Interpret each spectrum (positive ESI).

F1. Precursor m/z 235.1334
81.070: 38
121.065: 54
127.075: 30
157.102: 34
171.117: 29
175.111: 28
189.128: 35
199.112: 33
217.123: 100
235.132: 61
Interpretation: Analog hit: Damsin | C=C1C(=O)OC2C1CCC(C)C1CCC(=O)C12C | [M+H]+ | delta -14.0157 | -CH2. (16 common, 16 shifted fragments) Ion C14H19O3+, neutral C14H18O3. Treat the relationship as a lead only. Elutes at 4.0 min.
Peak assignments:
81.070 C6H9+
121.065 C8H9O+
157.102 C12H13+
171.117 C13H15+
175.111 C12H15O+
189.128 C13H17O+
199.112 C14H15O+
217.123 C14H17O2+
235.132 C14H19O3+ precursor

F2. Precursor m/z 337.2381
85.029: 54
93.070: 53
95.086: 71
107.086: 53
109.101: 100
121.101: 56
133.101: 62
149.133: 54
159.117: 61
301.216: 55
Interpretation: The ion is C20H33O4+. Estimated probability 1.00. Elutes at 4.0 min.
Peak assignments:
85.029 C4H5O2+
93.070 C7H9+
95.086 C7H11+
107.086 C8H11+
109.101 C8H13+
121.101 C9H13+
133.101 C10H13+
149.133 C11H17+
159.117 C12H15+
301.216 C20H29O2+

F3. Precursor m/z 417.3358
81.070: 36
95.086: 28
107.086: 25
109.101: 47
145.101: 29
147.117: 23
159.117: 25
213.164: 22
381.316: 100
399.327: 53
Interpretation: The ion is C27H45O3+. Estimated probability 1.00. Elutes at 4.0 min.
Peak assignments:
81.070 C6H9+
95.086 C7H11+
107.086 C8H11+
109.101 C8H13+
145.101 C11H13+
147.117 C11H15+
159.117 C12H15+
213.164 C16H21+
381.316 C27H41O+
399.327 C27H43O2+

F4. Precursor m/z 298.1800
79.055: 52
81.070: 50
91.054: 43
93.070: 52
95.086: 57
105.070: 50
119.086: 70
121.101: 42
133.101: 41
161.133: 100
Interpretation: Level 4: C19H24NO2+. Elutes at 4.0 min.
Peak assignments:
79.055 C6H7+
81.070 C6H9+
91.054 C7H7+
93.070 C7H9+
95.086 C7H11+
105.070 C8H9+
119.086 C9H11+
121.101 C9H13+
133.101 C10H13+
161.133 C12H17+

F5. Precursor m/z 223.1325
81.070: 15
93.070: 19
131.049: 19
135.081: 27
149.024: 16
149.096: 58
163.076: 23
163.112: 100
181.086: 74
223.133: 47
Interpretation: The ion is C13H19O3+. Estimated probability 1.00. Elutes at 4.0 min.
Peak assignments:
81.070 C6H9+
93.070 C7H9+
135.081 C9H11O+
149.096 C10H13O+
163.076 C10H11O2+
163.112 C11H15O+
181.086 C10H13O3+
223.133 C13H19O3+ precursor

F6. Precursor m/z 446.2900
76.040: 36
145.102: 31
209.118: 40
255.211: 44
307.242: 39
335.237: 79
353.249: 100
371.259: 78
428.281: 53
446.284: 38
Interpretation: Level 3: related to the [M+H-H2O]+ ion of glycohyocholic acid, CC(CCC(=O)NCC(=O)O)C1CCC2C3C(O)C(O)C4CC(O)CCC4(C)C3CCC12C, with -H2 (-2.0157 Da). (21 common, 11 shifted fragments) That gives C26H40NO5+. Treat the relationship as a lead only. Elutes at 4.0 min.
Peak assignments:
76.040 C2H6NO2+
145.102 C11H13+
307.242 C23H31+
335.237 C24H31O+
353.249 C24H33O2+
371.259 C24H35O3+
428.281 C26H38NO4+

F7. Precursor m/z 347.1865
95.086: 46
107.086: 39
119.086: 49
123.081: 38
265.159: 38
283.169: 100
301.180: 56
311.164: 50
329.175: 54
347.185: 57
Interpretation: The ion is C20H27O5+. Estimated probability 0.99. Elutes at 4.0 min.
Peak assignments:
95.086 C7H11+
107.086 C8H11+
119.086 C9H11+
123.081 C8H11O+
265.159 C19H21O+
283.169 C19H23O2+
301.180 C19H25O3+
311.164 C20H23O3+
329.175 C20H25O4+
347.185 C20H27O5+ precursor

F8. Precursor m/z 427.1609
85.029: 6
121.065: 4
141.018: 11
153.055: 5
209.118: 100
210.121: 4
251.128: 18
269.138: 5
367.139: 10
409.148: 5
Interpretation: The ion is C20H27O10+. Estimated probability 0.98. Elutes at 4.0 min.
Peak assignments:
85.029 C4H5O2+
121.065 C8H9O+
141.018 C6H5O4+
153.055 C8H9O3+
209.118 C12H17O3+
251.128 C14H19O4+
269.138 C14H21O5+
367.139 C18H23O8+
409.148 C20H25O9+

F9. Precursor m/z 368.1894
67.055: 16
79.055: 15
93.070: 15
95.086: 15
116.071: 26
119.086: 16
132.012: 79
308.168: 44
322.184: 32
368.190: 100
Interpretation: Ion C19H30NO4S+, likely [M+H]+ of C19H29NO4S; structure open. Estimated probability 0.91. Elutes at 4.0 min.
Peak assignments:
67.055 C5H7+
79.055 C6H7+
93.070 C7H9+
95.086 C7H11+
116.071 C5H10NO2+
119.086 C9H11+
132.012 C4H6NO2S+
308.168 C17H26NO2S+
322.184 C18H28NO2S+
368.190 C19H30NO4S+ precursor

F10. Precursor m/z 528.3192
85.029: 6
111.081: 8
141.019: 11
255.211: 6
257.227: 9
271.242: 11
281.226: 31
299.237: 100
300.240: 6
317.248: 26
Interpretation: Ion C27H46NO9+, likely [M+NH4]+ of C27H42O9; structure open. Likely class: Steroids and steroid derivatives. Estimated probability 0.93. Elutes at 4.0 min.
Peak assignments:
85.029 C4H5O2+
111.081 C7H11O+
141.019 C6H5O4+
255.211 C19H27+
257.227 C19H29+
271.242 C20H31+
281.226 C21H29+
299.237 C21H31O+
317.248 C21H33O2+

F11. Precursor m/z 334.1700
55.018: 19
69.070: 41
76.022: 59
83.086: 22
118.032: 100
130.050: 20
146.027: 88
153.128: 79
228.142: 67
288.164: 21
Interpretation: Ion C15H28NO5S+, likely [M+H]+ of C15H27NO5S; structure open. Likely class: Carboxylic acids and derivatives. Estimated probability 0.99. Elutes at 4.1 min.
Peak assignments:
55.018 C3H3O+
69.070 C5H9+
76.022 C2H6NS+
83.086 C6H11+
118.032 C4H8NOS+
130.050 C5H8NO3+
146.027 C5H8NO2S+
153.128 C10H17O+
228.142 C12H22NOS+
288.164 C14H26NO3S+
Structure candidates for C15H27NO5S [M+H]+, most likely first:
CCCCCCCC(CC(=O)O)SCC(NC(C)=O)C(=O)O (in silico) 11%
CCCCCCCC(O)CC(=O)SCC(NC(C)=O)C(=O)O (in silico) 4%
not listed 85%

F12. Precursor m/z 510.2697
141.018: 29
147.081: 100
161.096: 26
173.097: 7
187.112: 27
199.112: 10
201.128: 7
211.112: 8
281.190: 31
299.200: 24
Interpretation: Ion C26H40NO9+, likely [M+NH4]+ of C26H36O9; structure open. Estimated probability 0.97. Elutes at 4.1 min.
Peak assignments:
141.018 C6H5O4+
147.081 C10H11O+
161.096 C11H13O+
173.097 C12H13O+
187.112 C13H15O+
199.112 C14H15O+
201.128 C14H17O+
211.112 C15H15O+
281.190 C20H25O+
299.200 C20H27O2+

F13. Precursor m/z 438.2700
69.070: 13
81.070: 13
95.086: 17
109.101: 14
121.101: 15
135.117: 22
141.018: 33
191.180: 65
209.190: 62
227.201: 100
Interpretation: Ion C20H40NO9+, likely [M+NH4]+ of C20H36O9; structure open. Likely class: Fatty Acyls. Estimated probability 0.99. Elutes at 4.1 min.
Peak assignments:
69.070 C5H9+
81.070 C6H9+
95.086 C7H11+
109.101 C8H13+
121.101 C9H13+
135.117 C10H15+
141.018 C6H5O4+
191.180 C14H23+
209.190 C14H25O+
227.201 C14H27O2+

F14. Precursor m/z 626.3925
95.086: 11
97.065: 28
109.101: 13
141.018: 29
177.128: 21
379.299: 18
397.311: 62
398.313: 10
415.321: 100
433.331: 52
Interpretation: Ion C33H56NO10+, likely [M+NH4]+ of C33H52O10; structure open. Likely class: Steroids and steroid derivatives. Estimated probability 0.92. Elutes at 4.1 min.
Peak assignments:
95.086 C7H11+
97.065 C6H9O+
109.101 C8H13+
141.018 C6H5O4+
177.128 C12H17O+
397.311 C27H41O2+
415.321 C27H43O3+
433.331 C27H45O4+

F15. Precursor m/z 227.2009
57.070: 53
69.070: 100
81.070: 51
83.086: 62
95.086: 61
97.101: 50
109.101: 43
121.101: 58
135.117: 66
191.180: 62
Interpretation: The ion is C14H27O2+. May be an in-source fragment. Estimated probability 1.00. Elutes at 4.1 min.
Peak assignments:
57.070 C4H9+
69.070 C5H9+
81.070 C6H9+
83.086 C6H11+
95.086 C7H11+
97.101 C7H13+
109.101 C8H13+
121.101 C9H13+
191.180 C14H23+

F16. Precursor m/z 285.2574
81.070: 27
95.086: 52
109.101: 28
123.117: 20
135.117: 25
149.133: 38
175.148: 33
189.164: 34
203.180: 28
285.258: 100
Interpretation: The ion is C21H33+. Estimated probability 1.00. Elutes at 4.1 min.
Peak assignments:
81.070 C6H9+
95.086 C7H11+
109.101 C8H13+
123.117 C9H15+
135.117 C10H15+
149.133 C11H17+
175.148 C13H19+
189.164 C14H21+
203.180 C15H23+
285.258 C21H33+ precursor
Structure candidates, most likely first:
pregnanediol, CC(O)C1CCC2C3CCC4CC(O)CCC4(C)C3CCC12C as [M+H-2H2O]+ 30%
C=C1CCC(=CC=C2CCCC3(C)C(C)CCC23)CC1C as [M+H]+ 6%
bolasterone m, CC1CC2CC(O)CCC2(C)C2CCC3(C)C(CCC3(C)O)C12 as [M+H-2H2O]+ 3%
not listed 61%

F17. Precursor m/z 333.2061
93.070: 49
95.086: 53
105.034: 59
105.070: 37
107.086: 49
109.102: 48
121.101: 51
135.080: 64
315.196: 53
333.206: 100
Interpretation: The ion is C20H29O4+. Estimated probability 1.00. Elutes at 4.1 min.
Peak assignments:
93.070 C7H9+
95.086 C7H11+
105.034 C7H5O+
105.070 C8H9+
107.086 C8H11+
109.102 C8H13+
121.101 C9H13+
135.080 C9H11O+
315.196 C20H27O3+
333.206 C20H29O4+ precursor

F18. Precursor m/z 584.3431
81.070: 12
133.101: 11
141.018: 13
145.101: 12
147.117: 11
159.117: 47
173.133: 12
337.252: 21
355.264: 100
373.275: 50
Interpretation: Ion C30H50NO10+, likely [M+NH4]+ of C30H46O10; structure open. Likely class: Steroids and steroid derivatives. Estimated probability 0.94. Elutes at 4.1 min.
Peak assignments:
81.070 C6H9+
133.101 C10H13+
141.018 C6H5O4+
145.101 C11H13+
147.117 C11H15+
159.117 C12H15+
173.133 C13H17+
355.264 C24H35O2+
373.275 C24H37O3+

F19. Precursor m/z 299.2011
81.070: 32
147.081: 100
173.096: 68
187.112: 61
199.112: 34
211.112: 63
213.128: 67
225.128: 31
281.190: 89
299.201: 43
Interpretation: The ion is C20H27O2+. Estimated probability 1.00. Elutes at 4.1 min.
Peak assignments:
81.070 C6H9+
147.081 C10H11O+
173.096 C12H13O+
187.112 C13H15O+
199.112 C14H15O+
211.112 C15H15O+
213.128 C15H17O+
225.128 C16H17O+
281.190 C20H25O+
299.201 C20H27O2+ precursor

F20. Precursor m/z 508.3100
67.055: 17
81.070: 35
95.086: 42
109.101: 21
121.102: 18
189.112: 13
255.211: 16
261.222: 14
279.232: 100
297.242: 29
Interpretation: Ion C24H46NO10+, likely [M+NH4]+ of C24H42O10; structure open. Likely class: Fatty Acyls. Estimated probability 0.96. Elutes at 4.2 min.
Peak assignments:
67.055 C5H7+
81.070 C6H9+
95.086 C7H11+
109.101 C8H13+
121.102 C9H13+
189.112 C9H17O4+
255.211 C19H27+
261.222 C18H29O+
279.232 C18H31O2+
297.242 C18H33O3+
Structure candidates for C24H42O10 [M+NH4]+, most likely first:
12-Hydroxy-13-O-glucuronoside-octadec-9Z-enoate, CCCCCC(O)C(CC=CCCCCCCCC(=O)O)OC1OC(C(=O)O)C(O)C(O)C1O 11%
12-O-Glucuronoside-13-hydroxyoctadec-9Z-enoate, CCCCCC(OC1OC(C(=O)O)C(O)C(O)C1O)C(O)CC=CCCCCCCCC(=O)O 11%
9-Hydroxy-10-O-glucuronoside-12Z-octadecenoate, CCCCCC=CCC(OC1OC(C(=O)O)C(O)C(O)C1O)C(O)CCCCCCCC(=O)O 6%
10-Hydroxy-octadec-12Z-enoate-9-glucuronide, CCCCCC=CCC(O)C(CCCCCCCC(=O)O)OC1OC(C(=O)O)C(O)C(O)C1O 4%
not listed 68%

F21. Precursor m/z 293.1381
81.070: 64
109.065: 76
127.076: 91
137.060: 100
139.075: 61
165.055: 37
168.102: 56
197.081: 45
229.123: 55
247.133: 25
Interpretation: The ion is C16H21O5+. Estimated probability 0.99. Elutes at 4.2 min.
Peak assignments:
81.070 C6H9+
109.065 C7H9O+
127.076 C7H11O2+
137.060 C8H9O2+
139.075 C8H11O2+
165.055 C9H9O3+
197.081 C10H13O4+
229.123 C15H17O2+
247.133 C15H19O3+

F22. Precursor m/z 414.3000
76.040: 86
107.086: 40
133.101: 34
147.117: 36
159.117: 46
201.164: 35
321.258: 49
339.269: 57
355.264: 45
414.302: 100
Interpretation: The ion is C26H40NO3+. Likely class: Steroids and steroid derivatives. Estimated probability 1.00. Elutes at 4.2 min.
Peak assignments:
76.040 C2H6NO2+
107.086 C8H11+
133.101 C10H13+
147.117 C11H15+
159.117 C12H15+
201.164 C15H21+
321.258 C24H33+
339.269 C24H35O+
355.264 C24H35O2+
414.302 C26H40NO3+ precursor

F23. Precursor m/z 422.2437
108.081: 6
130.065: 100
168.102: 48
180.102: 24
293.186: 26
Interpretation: Ion C25H32N3O3+, likely [M+H]+ of C25H31N3O3; structure open. Estimated probability 0.90. Elutes at 4.2 min.
Peak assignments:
108.081 C7H10N+
130.065 C9H8N+
168.102 C9H14NO2+
180.102 C10H14NO2+
293.186 C16H25N2O3+

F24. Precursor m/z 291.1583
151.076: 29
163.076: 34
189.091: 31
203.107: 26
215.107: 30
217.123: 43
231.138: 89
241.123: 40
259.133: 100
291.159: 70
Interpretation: Ion C17H23O4+, likely [M+H]+ of C17H22O4; structure open. Estimated probability 0.75. Elutes at 4.2 min.
Peak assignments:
151.076 C9H11O2+
163.076 C10H11O2+
189.091 C12H13O2+
203.107 C13H15O2+
215.107 C14H15O2+
217.123 C14H17O2+
231.138 C15H19O2+
241.123 C16H17O2+
259.133 C16H19O3+
291.159 C17H23O4+ precursor
Structure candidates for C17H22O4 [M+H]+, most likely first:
COC(=O)CCC(C)=CCC1=C(C)C(=O)C(C)=C(C)C1=O 25%
CC(=CCCC(=O)O)CCC1=C(C)C(=O)C(C)=C(C)C1=O 5%
COC(=O)C1CCC(C2=C(C)C(=O)C(C)=C(C)C2=O)CC1 4%
not listed 66%

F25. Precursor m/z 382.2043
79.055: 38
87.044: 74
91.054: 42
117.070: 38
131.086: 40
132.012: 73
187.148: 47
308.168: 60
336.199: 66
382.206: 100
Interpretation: Ion C20H32NO4S+, likely [M+H]+ of C20H31NO4S; structure open. Estimated probability 0.89. Elutes at 4.3 min.
Peak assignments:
79.055 C6H7+
87.044 C4H7O2+
91.054 C7H7+
117.070 C9H9+
131.086 C10H11+
132.012 C4H6NO2S+
187.148 C14H19+
308.168 C17H26NO2S+
336.199 C19H30NO2S+
382.206 C20H32NO4S+ precursor

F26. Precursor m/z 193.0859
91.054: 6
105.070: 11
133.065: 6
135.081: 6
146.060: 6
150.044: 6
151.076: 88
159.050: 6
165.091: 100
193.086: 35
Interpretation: The ion is C11H13O3+. Likely class: Phenylpropanoic acids. May be an in-source fragment. Estimated probability 1.00. Elutes at 4.3 min.
Peak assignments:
91.054 C7H7+
105.070 C8H9+
133.065 C9H9O+
135.081 C9H11O+
151.076 C9H11O2+
165.091 C10H13O2+
193.086 C11H13O3+ precursor

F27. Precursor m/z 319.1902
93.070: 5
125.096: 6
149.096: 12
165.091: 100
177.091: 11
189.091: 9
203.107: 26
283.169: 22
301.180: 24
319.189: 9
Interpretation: The ion is C19H27O4+. Estimated probability 1.00. Elutes at 4.3 min.
Peak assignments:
93.070 C7H9+
125.096 C8H13O+
149.096 C10H13O+
165.091 C10H13O2+
177.091 C11H13O2+
189.091 C12H13O2+
203.107 C13H15O2+
283.169 C19H23O2+
301.180 C19H25O3+
319.189 C19H27O4+ precursor

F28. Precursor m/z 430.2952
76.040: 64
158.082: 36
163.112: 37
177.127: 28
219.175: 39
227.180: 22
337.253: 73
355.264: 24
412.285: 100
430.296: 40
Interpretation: The ion is C26H40NO4+. Estimated probability 1.00. Elutes at 4.3 min.
Peak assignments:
76.040 C2H6NO2+
158.082 C7H12NO3+
163.112 C11H15O+
177.127 C12H17O+
219.175 C15H23O+
227.180 C17H23+
337.253 C24H33O+
355.264 C24H35O2+
412.285 C26H38NO3+
430.296 C26H40NO4+ precursor

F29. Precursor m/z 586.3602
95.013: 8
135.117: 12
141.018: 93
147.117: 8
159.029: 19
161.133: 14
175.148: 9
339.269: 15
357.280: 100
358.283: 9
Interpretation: Ion C30H52NO10+, likely [M+NH4]+ of C30H48O10; structure open. Likely class: Steroids and steroid derivatives. Estimated probability 0.99. Elutes at 4.3 min.
Peak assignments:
95.013 C5H3O2+
135.117 C10H15+
141.018 C6H5O4+
147.117 C11H15+
159.029 C6H7O5+
161.133 C12H17+
175.148 C13H19+
357.280 C24H37O2+
Structure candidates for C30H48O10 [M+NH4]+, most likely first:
hyodeoxycholate 6-O-(beta-glucuronate), CC(CCC(=O)O)C1CCC2C3CC(OC4OC(C(=O)O)C(O)C(O)C4O)C4CC(O)CCC4(C)C3CCC12C 10%
CC(CCC(=O)O)C1CCC2C3C(O)CC4CC(OC5OC(C(=O)O)C(O)C(O)C5O)CCC4(C)C3CCC12C 10%
chenodeoxycholoyl-24-O-(beta-glucuronate), CC(CCC(=O)OC1OC(C(=O)O)C(O)C(O)C1O)C1CCC2C3C(O)CC4CC(O)CCC4(C)C3CCC12C 5%
deoxycholic acid 3-glucuronide, CC(CCC(=O)O)C1CCC2C3CCC4CC(OC5OC(C(=O)O)C(O)C(O)C5O)CCC4(C)C3CC(O)C12C 4%
not listed 71%

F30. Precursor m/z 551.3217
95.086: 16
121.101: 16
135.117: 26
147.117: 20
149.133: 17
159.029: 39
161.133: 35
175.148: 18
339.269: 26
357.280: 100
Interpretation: The ion is C30H47O9+. Likely class: Steroids and steroid derivatives. Estimated probability 1.00. Elutes at 4.3 min.
Peak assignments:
95.086 C7H11+
121.101 C9H13+
135.117 C10H15+
147.117 C11H15+
149.133 C11H17+
159.029 C6H7O5+
161.133 C12H17+
175.148 C13H19+
339.269 C24H35O+
357.280 C24H37O2+

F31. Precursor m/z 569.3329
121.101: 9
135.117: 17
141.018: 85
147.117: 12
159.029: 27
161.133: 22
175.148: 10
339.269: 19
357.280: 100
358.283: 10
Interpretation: C30H48O10, [M+H]+: 23-carboxy-7-hydroxy-24-norcholan-3-yl b-D-glucopyranosiduronic acid or an isomer (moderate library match). CC(CCC(=O)O)C1CCC2C3C(O)CC4CC(OC5OC(C(=O)O)C(O)C(O)C5O)CCC4(C)C3CCC12C The isomer CC(CCC(=O)O)C1CCC2C3CCC4CC(OC5OC(C(=O)O)C(O)C(O)C5O)CCC4(C)C3CC(O)C12C fits about as well. Elutes at 4.3 min.
Peak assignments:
121.101 C9H13+
135.117 C10H15+
141.018 C6H5O4+
147.117 C11H15+
159.029 C6H7O5+
161.133 C12H17+
175.148 C13H19+
339.269 C24H35O+
357.280 C24H37O2+

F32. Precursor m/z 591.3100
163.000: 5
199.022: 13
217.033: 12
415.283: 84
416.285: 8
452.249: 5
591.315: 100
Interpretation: Ion C30H48NaO10+, likely [M+Na]+ of C30H48O10; structure open. Likely class: Steroids and steroid derivatives. Estimated probability 0.96. Elutes at 4.4 min.
Peak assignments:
163.000 C6H4NaO4+
199.022 C6H8NaO6+
217.033 C6H10NaO7+
415.283 C24H40NaO4+
591.315 C30H48NaO10+ precursor
Structure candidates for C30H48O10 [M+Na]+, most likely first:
chenodeoxycholoyl-24-O-(beta-glucuronate), CC(CCC(=O)OC1OC(C(=O)O)C(O)C(O)C1O)C1CCC2C3C(O)CC4CC(O)CCC4(C)C3CCC12C 18%
hyodeoxycholate 6-O-(beta-glucuronate), CC(CCC(=O)O)C1CCC2C3CC(OC4OC(C(=O)O)C(O)C(O)C4O)C4CC(O)CCC4(C)C3CCC12C 10%
CC(CCC(=O)O)C1CCC2C3C(O)CC4CC(OC5OC(C(=O)O)C(O)C(O)C5O)CCC4(C)C3CCC12C 7%
deoxycholoyl-24-O-(beta-glucuronate), CC(CCC(=O)OC1OC(C(=O)O)C(O)C(O)C1O)C1CCC2C3CCC4CC(O)CCC4(C)C3CC(O)C12C 7%
not listed 58%

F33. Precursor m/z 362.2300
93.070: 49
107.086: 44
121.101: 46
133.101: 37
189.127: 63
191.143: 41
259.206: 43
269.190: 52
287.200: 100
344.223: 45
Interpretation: The ion is C19H33NNaO4+. This ion alone may not settle the call. Estimated probability 0.91. Elutes at 4.4 min.
Peak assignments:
93.070 C7H9+
107.086 C8H11+
121.101 C9H13+
133.101 C10H13+
189.127 C13H17O+
191.143 C13H19O+
259.206 C18H27O+
269.190 C19H25O+
287.200 C19H27O2+

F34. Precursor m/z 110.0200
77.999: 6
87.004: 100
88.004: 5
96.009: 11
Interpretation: Not annotated. Elutes at 4.4 min.

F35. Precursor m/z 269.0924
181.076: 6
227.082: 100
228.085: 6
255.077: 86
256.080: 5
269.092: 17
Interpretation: Ion C15H13N2O3+, likely [M+H]+ of C15H12N2O3; structure open. Likely class: Harmala alkaloids. Estimated probability 0.99. Elutes at 4.4 min.
Peak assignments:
181.076 C12H9N2+
227.082 C13H11N2O2+
255.077 C14H11N2O3+
269.092 C15H13N2O3+ precursor
Structure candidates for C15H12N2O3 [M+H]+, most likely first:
COC(=O)c1cc2c([nH]c3ccccc32)c(C(C)=O)n1 25%
COC(=O)c1cc2c([nH]c3ccccc32)c(C=CO)n1 (in silico) 5%
COC(=O)c1nc(C=O)c2[nH]c3ccccc3c2c1C 5%
not listed 65%

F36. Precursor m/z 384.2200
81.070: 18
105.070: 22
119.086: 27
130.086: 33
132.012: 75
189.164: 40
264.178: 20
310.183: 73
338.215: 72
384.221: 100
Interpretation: Ion C20H34NO4S+, likely [M+H]+ of C20H33NO4S; structure open. Estimated probability 0.96. Elutes at 4.5 min.
Peak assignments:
81.070 C6H9+
105.070 C8H9+
119.086 C9H11+
130.086 C6H12NO2+
132.012 C4H6NO2S+
189.164 C14H21+
264.178 C16H26NS+
310.183 C17H28NO2S+
338.215 C19H32NO2S+
384.221 C20H34NO4S+ precursor

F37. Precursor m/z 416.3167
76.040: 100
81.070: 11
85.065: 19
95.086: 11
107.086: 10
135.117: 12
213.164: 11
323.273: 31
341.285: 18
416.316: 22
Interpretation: Neutral formula C26H43NO4 ([M+H-H2O]+); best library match Glycolithocholic acid, SMILES CC(CCC(=O)NCC(=O)O)C1CCC2C3CCC4CC(O)CCC4(C)C3CCC12C. No standard was run, so an isomer is possible. Elutes at 4.5 min.
Peak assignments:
76.040 C2H6NO2+
81.070 C6H9+
85.065 C5H9O+
95.086 C7H11+
107.086 C8H11+
135.117 C10H15+
213.164 C16H21+
323.273 C24H35+
341.285 C24H37O+
416.316 C26H42NO3+ precursor

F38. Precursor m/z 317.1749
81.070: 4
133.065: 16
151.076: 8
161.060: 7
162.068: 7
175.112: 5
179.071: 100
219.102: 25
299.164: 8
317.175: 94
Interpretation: The ion is C19H25O4+. Estimated probability 0.99. Elutes at 4.6 min.
Peak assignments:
81.070 C6H9+
133.065 C9H9O+
151.076 C9H11O2+
161.060 C10H9O2+
175.112 C12H15O+
179.071 C10H11O3+
219.102 C13H15O3+
299.164 C19H23O3+
317.175 C19H25O4+ precursor

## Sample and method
Organism or sample type: Homo sapiens
Mass spectrometer: Q Exactive
Method: C18 positive ESI, Q Exactive
Extract: methanol
Material: urine
Clinical group: healthy
Data set: Amerindians UrbanizationGradient
